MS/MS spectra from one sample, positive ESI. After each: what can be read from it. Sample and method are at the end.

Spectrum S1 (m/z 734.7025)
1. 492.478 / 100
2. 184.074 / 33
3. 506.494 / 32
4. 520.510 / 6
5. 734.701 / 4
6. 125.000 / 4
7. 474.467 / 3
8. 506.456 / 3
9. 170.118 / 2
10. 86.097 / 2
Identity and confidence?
No confident match or formula. Observed at 875 s.

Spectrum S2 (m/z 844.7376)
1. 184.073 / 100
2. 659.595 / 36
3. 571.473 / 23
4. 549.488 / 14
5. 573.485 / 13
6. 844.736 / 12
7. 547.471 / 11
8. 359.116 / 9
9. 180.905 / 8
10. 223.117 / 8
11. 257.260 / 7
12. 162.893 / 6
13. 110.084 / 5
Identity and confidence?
Level 3: TG 50:4 | C53H94O6 | [M+NH4]+. Observed at 894 s.
Peak formulas, by exact mass: 223.117 C9H19O6+; 547.471 C35H63O4+; 549.488 C35H65O4+; 571.473 C37H63O4+; 659.595 C43H79O4+; 844.736 C53H98NO6+ (precursor)

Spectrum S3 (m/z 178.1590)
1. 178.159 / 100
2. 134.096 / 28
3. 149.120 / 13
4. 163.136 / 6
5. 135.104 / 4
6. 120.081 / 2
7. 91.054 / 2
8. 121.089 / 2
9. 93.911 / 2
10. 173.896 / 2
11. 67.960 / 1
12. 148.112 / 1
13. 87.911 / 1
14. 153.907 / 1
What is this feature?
Ion C12H20N+, likely [M+H]+ of C12H19N; structure open. (p = 0.75). Observed at 877 s.
Peak formulas, by exact mass: 91.054 C7H7+ (loss of C5H13N); 120.081 C8H10N+ (loss of C4H10); 134.096 C9H12N+ (loss of C3H8); 135.104 C9H13N+•; 148.112 C10H14N+ (loss of C2H6); 149.120 C10H15N+•; 163.136 C11H17N+•; 178.159 C12H20N+ (precursor)

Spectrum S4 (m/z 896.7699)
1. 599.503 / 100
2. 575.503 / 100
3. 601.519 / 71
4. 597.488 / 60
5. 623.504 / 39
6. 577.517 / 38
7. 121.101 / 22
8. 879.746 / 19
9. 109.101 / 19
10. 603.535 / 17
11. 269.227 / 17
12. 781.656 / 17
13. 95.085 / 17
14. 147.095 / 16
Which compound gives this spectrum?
Ion formula C57H102NO6+; adduct and structure open. Class: Glycerolipids. (p = 1.00). Observed at 874 s.
Peak formulas, by exact mass: 95.085 C7H11+; 109.101 C8H13+; 121.101 C9H13+; 269.227 C20H29+; 575.503 C37H67O4+; 577.517 C37H69O4+; 597.488 C39H65O4+; 599.503 C39H67O4+; 601.519 C39H69O4+; 603.535 C39H71O4+; 623.504 C41H67O4+; 781.656 C50H87NO5+•

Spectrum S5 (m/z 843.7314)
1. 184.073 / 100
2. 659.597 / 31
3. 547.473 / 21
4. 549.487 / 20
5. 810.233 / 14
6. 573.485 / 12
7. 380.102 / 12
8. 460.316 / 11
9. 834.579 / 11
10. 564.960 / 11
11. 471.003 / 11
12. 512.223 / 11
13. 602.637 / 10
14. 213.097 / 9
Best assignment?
[M+H]+ of SM 44:1;O2, C49H99N2O6P (rule-based lipid annotation). Observed at 878 s.
Peak formulas, by exact mass: 184.073 C5H15NO4P+

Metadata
MS platform: Orbitrap Fusion Lumos
Run type: blank
Method: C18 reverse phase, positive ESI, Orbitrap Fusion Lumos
Project: Bile salt hydrolase Inhibitor (GR-7) and Cholic acid (CA)/Deoxycholic Acid (DCA) treated Bifidobacterium Samples
